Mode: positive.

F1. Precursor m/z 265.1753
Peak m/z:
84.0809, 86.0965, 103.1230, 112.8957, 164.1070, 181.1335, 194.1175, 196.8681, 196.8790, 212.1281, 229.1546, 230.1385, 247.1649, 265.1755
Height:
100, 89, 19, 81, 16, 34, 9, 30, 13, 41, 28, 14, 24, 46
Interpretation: C11H25N2O5+; most likely C11H24N2O5 as [M+H]+. No structure assigned. Likely class: Organooxygen compounds. Confidence 0.96. It comes off at 0.2 min.
Peaks:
- 84.0809 = C5H10N+
- 86.0965 = C5H12N+
- 103.1230 = C5H15N2+
- 164.1070 = C10H14NO+
- 181.1335 = C10H17N2O+
- 194.1175 = C11H16NO2+
- 212.1281 = C11H18NO3+
- 229.1546 = C11H21N2O3+
- 230.1385 = C11H20NO4+
- 247.1649 = C11H23N2O4+
- 265.1755 = precursor
Candidates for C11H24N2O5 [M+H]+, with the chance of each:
- NCCCCCNCC(=O)C(O)C(O)C(O)CO (in silico), p=0.13
- NCCCCCNC(C=O)C(O)C(O)C(O)CO (in silico), p=0.03
- something else, p=0.84

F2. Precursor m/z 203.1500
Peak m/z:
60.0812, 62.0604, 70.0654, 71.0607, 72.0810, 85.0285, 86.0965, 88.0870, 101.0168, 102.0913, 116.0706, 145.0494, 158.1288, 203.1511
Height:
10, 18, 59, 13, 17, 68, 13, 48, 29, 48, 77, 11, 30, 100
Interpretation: C8H19N4O2+; most likely C8H18N4O2 as [M+H]+. No structure assigned. Confidence 0.78. It comes off at 0.3 min.
Peaks:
- 60.0812 = C3H10N+
- 62.0604 = C2H8NO+
- 70.0654 = C4H8N+
- 71.0607 = C3H7N2+
- 72.0810 = C4H10N+
- 85.0285 = C4H5O2+
- 86.0965 = C5H12N+
- 88.0870 = C3H10N3+
- 102.0913 = C5H12NO+
- 116.0706 = C5H10NO2+
- 158.1288 = C7H16N3O+
- 203.1511 = precursor
Candidates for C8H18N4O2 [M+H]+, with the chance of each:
- Symmetric dimethylarginine, CN=C(NC)NCCCC(N)C(=O)O, p=0.22
- something else, p=0.78

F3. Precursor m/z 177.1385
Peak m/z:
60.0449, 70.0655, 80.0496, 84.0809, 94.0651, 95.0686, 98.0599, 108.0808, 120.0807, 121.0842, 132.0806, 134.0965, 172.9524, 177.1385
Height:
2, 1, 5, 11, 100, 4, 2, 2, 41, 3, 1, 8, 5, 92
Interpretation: Composition C11H17N2+; not identified further. Confidence 1.00. It comes off at 0.3 min.
Peaks:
- 80.0496 = C5H6N+
- 84.0809 = C5H10N+
- 94.0651 = C6H8N+
- 120.0807 = C8H10N+
- 134.0965 = C9H12N+
- 177.1385 = precursor
Candidates, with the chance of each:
- N-Methylnicotinium, CN1CCCC1c1ccc[n+](C)c1 as [M]+, p=0.20
- Methylnicotine, Cc1ccc(C2CCCN2C)cn1 as [M+H]+, p=0.06
- something else, p=0.74

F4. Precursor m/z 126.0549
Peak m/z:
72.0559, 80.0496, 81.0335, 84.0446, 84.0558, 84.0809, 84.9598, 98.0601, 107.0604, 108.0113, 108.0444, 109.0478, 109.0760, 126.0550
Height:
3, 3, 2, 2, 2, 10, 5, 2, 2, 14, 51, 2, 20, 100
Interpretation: C6H8NO2+; most likely C6H7NO2 as [M+H]+. No structure assigned. Confidence 0.97. It comes off at 0.3 min.
Peaks:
- 80.0496 = C5H6N+
- 81.0335 = C5H5O+
- 84.0446 = C4H6NO+
- 108.0444 = C6H6NO+
- 126.0550 = precursor
Candidates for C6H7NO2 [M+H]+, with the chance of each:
- 4-Aminocatechol, Nc1ccc(O)c(O)c1, p=0.08
- 4-iminocyclohexa-1,5-diene-1,3-diol, N=C1C=CC(O)=CC1O, p=0.04
- something else, p=0.88

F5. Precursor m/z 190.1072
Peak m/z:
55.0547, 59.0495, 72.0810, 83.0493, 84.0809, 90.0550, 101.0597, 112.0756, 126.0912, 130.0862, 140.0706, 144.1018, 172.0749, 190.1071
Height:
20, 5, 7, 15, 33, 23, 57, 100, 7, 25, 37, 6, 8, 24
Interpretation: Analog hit: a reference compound | CC(NCCCC(=O)O)C(=O)O | [M+H]+ | delta +14.0157 | +CH2. Likely C8H15NO4, observed as [M+H]+. Treat the relationship as a lead only. It comes off at 0.4 min.
Peaks:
- 83.0493 = C5H7O+
- 84.0809 = C5H10N+
- 90.0550 = C3H8NO2+
- 101.0597 = C5H9O2+
- 112.0756 = C6H10NO+
- 126.0912 = C7H12NO+
- 130.0862 = C6H12NO2+
- 140.0706 = C7H10NO2+
- 144.1018 = C7H14NO2+
- 190.1071 = precursor

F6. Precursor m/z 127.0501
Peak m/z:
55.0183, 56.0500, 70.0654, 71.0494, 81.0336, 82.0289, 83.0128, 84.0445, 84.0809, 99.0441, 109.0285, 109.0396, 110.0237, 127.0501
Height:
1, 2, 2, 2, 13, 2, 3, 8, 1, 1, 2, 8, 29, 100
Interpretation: [M+H]+ of C5H6N2O2. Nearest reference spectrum Thymine, Cc1cnc(O)nc1O; the fit is partial, so an isomer is as likely. It comes off at 0.4 min.
Peaks:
- 56.0500 = C3H6N+
- 82.0289 = C4H4NO+
- 84.0445 = C4H6NO+
- 109.0396 = C5H5N2O+
- 110.0237 = C5H4NO2+
- 127.0501 = precursor

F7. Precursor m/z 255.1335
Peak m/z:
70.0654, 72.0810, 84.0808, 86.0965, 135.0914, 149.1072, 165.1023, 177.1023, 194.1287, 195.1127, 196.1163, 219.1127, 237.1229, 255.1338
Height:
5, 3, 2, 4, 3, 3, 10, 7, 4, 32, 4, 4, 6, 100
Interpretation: C12H19N2O4+; most likely C12H18N2O4 as [M+H]+. No structure assigned. Confidence 0.85. It comes off at 0.4 min.
Peaks:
- 70.0654 = C4H8N+
- 72.0810 = C4H10N+
- 84.0808 = C5H10N+
- 86.0965 = C5H12N+
- 135.0914 = C8H11N2+
- 149.1072 = C9H13N2+
- 165.1023 = C9H13N2O+
- 177.1023 = C10H13N2O+
- 195.1127 = C10H15N2O2+
- 219.1127 = C12H15N2O2+
- 237.1229 = C12H17N2O3+
- 255.1338 = precursor

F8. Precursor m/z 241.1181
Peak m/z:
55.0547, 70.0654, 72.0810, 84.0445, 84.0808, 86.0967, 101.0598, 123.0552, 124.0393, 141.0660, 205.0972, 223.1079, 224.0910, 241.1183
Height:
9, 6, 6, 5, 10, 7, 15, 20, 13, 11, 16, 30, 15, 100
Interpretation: Composition C11H17N2O4+; not identified further. Confidence 0.99. It comes off at 0.4 min.
Peaks:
- 55.0547 = C4H7+
- 70.0654 = C4H8N+
- 72.0810 = C4H10N+
- 84.0445 = C4H6NO+
- 84.0808 = C5H10N+
- 86.0967 = C5H12N+
- 101.0598 = C5H9O2+
- 123.0552 = C6H7N2O+
- 124.0393 = C6H6NO2+
- 141.0660 = C6H9N2O2+
- 205.0972 = C11H13N2O2+
- 223.1079 = C11H15N2O3+
- 224.0910 = C11H14NO4+
- 241.1183 = precursor

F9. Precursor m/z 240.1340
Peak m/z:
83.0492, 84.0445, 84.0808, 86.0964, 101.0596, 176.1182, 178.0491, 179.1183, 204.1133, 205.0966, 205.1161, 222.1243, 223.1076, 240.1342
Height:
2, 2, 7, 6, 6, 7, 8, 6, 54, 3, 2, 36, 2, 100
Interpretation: C11H18N3O3+; most likely C11H17N3O3 as [M+H]+. No structure assigned. Confidence 0.93. It comes off at 0.6 min.
Peaks:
- 83.0492 = C5H7O+
- 84.0445 = C4H6NO+
- 84.0808 = C5H10N+
- 86.0964 = C5H12N+
- 101.0596 = C5H9O2+
- 176.1182 = C10H14N3+
- 179.1183 = C10H15N2O+
- 204.1133 = C11H14N3O+
- 205.0966 = C11H13N2O2+
- 222.1243 = C11H16N3O2+
- 223.1076 = C11H15N2O3+
- 240.1342 = precursor

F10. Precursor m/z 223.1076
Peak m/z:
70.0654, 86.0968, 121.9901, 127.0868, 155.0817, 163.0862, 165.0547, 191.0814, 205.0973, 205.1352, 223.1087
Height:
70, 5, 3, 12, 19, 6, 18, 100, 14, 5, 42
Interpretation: Composition C11H15N2O3+; not identified further. Likely class: Carboxylic acids and derivatives. Confidence 0.97. It comes off at 0.7 min.
Peaks:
- 70.0654 = C4H8N+
- 86.0968 = C5H12N+
- 127.0868 = C6H11N2O+
- 155.0817 = C7H11N2O2+
- 163.0862 = C9H11N2O+
- 165.0547 = C9H9O3+
- 191.0814 = C10H11N2O2+
- 205.0973 = C11H13N2O2+
- 223.1087 = precursor

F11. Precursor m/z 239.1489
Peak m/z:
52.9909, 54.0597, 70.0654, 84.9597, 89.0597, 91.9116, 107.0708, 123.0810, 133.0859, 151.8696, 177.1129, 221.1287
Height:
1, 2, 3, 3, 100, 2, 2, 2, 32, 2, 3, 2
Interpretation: Composition C10H23O6+; not identified further. Possibly formed in the source. Confidence 1.00. It comes off at 0.8 min.
Peaks:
- 89.0597 = C4H9O2+
- 133.0859 = C6H13O3+

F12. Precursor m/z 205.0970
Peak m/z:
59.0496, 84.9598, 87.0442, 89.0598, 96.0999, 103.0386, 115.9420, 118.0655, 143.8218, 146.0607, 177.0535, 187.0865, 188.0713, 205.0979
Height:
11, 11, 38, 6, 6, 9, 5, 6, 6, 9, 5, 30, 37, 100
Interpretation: C11H13N2O2+; most likely C11H12N2O2 as [M+H]+. No structure assigned. Confidence 0.85. It comes off at 0.8 min.
Peaks:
- 59.0496 = C3H7O+
- 87.0442 = C4H7O2+
- 118.0655 = C8H8N+
- 146.0607 = C9H8NO+
- 187.0865 = C11H11N2O+
- 188.0713 = C11H10NO2+
- 205.0979 = precursor
Candidates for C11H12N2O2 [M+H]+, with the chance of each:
- Tryptophan, NC(Cc1c[nH]c2ccccc12)C(=O)O, p=0.13
- 1-[4-(1,5-dihydropyrazol-2-yl)-2-hydroxyphenyl]ethanone, CC(=O)c1ccc(N2C=CCN2)cc1O, p=0.04
- something else, p=0.83

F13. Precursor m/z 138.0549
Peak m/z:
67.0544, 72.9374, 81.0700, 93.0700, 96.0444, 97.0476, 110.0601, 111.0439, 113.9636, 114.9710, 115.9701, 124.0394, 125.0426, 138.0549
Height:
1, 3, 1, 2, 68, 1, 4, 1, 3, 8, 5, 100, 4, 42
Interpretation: Composition C7H8NO2+; not identified further. Confidence 1.00. It comes off at 1.5 min.
Peaks:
- 96.0444 = C5H6NO+
- 124.0394 = C6H6NO2+
- 138.0549 = precursor

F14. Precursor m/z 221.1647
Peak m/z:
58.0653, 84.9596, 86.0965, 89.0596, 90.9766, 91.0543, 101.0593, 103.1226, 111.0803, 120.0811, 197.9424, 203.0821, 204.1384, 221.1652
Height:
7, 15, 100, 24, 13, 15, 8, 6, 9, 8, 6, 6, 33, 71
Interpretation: C13H21N2O+; most likely C13H20N2O as [M+H]+. No structure assigned. Confidence 0.94. It comes off at 1.7 min.
Peaks:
- 58.0653 = C3H8N+
- 86.0965 = C5H12N+
- 91.0543 = C7H7+
- 103.1226 = C5H15N2+
- 111.0803 = C7H11O+
- 120.0811 = C8H10N+
- 204.1384 = C13H18NO+
- 221.1652 = precursor
Candidates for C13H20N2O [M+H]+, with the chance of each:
- N-(5-aminopentyl)-2-phenylacetamide, NCCCCCNC(=O)Cc1ccccc1 (in silico), p=0.23
- something else, p=0.77

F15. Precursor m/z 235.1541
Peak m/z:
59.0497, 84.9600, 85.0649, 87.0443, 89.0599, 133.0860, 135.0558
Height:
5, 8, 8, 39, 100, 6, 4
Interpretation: C11H23O5+; most likely C11H22O5 as [M+H]+. No structure assigned. Likely class: Organooxygen compounds. Confidence 0.98. It comes off at 1.9 min.
Peaks:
- 59.0497 = C3H7O+
- 85.0649 = C5H9O+
- 87.0443 = C4H7O2+
- 89.0599 = C4H9O2+
- 133.0860 = C6H13O3+
Candidates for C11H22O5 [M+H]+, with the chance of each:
- 2-[2-[2-(2-prop-2-enoxyethoxy)ethoxy]ethoxy]ethanol, C=CCOCCOCCOCCOCCO, p=0.38
- 2-[2-[2-(2-prop-1-en-2-yloxyethoxy)ethoxy]ethoxy]ethanol, C=C(C)OCCOCCOCCOCCO, p=0.12
- something else, p=0.50

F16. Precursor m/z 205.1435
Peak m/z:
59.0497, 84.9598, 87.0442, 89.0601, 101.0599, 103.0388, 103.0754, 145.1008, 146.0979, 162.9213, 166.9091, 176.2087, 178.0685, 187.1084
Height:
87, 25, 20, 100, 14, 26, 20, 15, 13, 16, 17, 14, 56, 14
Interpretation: Composition C10H21O4+; not identified further. Confidence 0.94. It comes off at 2.0 min.
Peaks:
- 59.0497 = C3H7O+
- 87.0442 = C4H7O2+
- 89.0601 = C4H9O2+
- 101.0599 = C5H9O2+
- 103.0388 = C4H7O3+
- 103.0754 = C5H11O2+

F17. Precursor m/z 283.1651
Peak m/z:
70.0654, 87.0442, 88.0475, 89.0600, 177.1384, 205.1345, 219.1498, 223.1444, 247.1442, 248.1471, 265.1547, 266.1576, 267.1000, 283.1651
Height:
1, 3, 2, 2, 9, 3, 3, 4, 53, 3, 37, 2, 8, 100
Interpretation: C14H23N2O4+; most likely C14H22N2O4 as [M+H]+. No structure assigned. Confidence 0.86. It comes off at 2.4 min.
Peaks:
- 87.0442 = C4H7O2+
- 177.1384 = C11H17N2+
- 205.1345 = C12H17N2O+
- 219.1498 = C13H19N2O+
- 223.1444 = C12H19N2O2+
- 247.1442 = C14H19N2O2+
- 265.1547 = C14H21N2O3+
- 283.1651 = precursor

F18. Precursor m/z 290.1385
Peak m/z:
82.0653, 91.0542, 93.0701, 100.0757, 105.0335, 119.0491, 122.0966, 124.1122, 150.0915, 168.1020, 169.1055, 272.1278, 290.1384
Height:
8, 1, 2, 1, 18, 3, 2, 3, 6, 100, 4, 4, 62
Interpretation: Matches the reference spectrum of Benzoylecgonine. Formula C16H19NO4, ion [M+H]+, structure CN1C2CCC1C(C(=O)O)C(OC(=O)c1ccccc1)C2. Stereochemistry is not determined. It comes off at 2.5 min.
Peaks:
- 82.0653 = C5H8N+
- 91.0542 = C7H7+
- 93.0701 = C7H9+
- 100.0757 = C5H10NO+
- 105.0335 = C7H5O+ benzoyl
- 119.0491 = C8H7O+
- 122.0966 = C8H12N+
- 124.1122 = C8H14N+
- 150.0915 = C9H12NO+
- 168.1020 = C9H14NO2+ from *C1CC2CCC(C1C(=O)O)N2C
- 272.1278 = C16H18NO3+
- 290.1384 = precursor

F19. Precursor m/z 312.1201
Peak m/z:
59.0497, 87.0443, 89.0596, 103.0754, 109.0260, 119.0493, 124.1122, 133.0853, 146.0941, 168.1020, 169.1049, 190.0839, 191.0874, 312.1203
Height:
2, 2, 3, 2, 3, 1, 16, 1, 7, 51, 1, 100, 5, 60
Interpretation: C16H19NO4, seen as [M+Na]+; assigned to Benzoylecgonine, CN1C2CCC1C(C(=O)O)C(OC(=O)c1ccccc1)C2. Likely class: Benzene and substituted derivatives. Confidence 0.92. It comes off at 2.5 min.
Peaks:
- 124.1122 = C8H14N+
- 146.0941 = C8H13NNa+
- 168.1020 = C9H14NO2+ from *C1CC2CCC(C1C(=O)O)N2C
- 190.0839 = C9H13NNaO2+
- 312.1203 = precursor
Candidates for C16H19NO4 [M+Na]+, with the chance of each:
- Benzoylecgonine, CN1C2CCC1C(C(=O)O)C(OC(=O)c1ccccc1)C2, p=0.92
- something else, p=0.08

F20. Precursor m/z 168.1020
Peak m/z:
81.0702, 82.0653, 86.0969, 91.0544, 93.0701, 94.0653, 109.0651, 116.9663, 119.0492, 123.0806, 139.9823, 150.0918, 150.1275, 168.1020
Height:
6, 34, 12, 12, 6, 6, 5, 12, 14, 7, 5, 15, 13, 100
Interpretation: Composition C9H14NO2+; not identified further. Confidence 1.00. It comes off at 2.5 min.
Peaks:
- 81.0702 = C6H9+
- 82.0653 = C5H8N+
- 86.0969 = C5H12N+
- 91.0544 = C7H7+
- 93.0701 = C7H9+
- 94.0653 = C6H8N+
- 109.0651 = C7H9O+
- 119.0492 = C8H7O+
- 123.0806 = C8H11O+
- 150.0918 = C9H12NO+
- 168.1020 = precursor

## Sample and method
Species: Homo sapiens
MS platform: Q Exactive
Preparation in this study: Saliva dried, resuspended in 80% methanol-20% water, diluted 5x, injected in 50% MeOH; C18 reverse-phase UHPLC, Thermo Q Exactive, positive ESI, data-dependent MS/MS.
Time: waking
Extract: 80% methanol
Material: saliva
Data set: SEED - Saliva Dataset
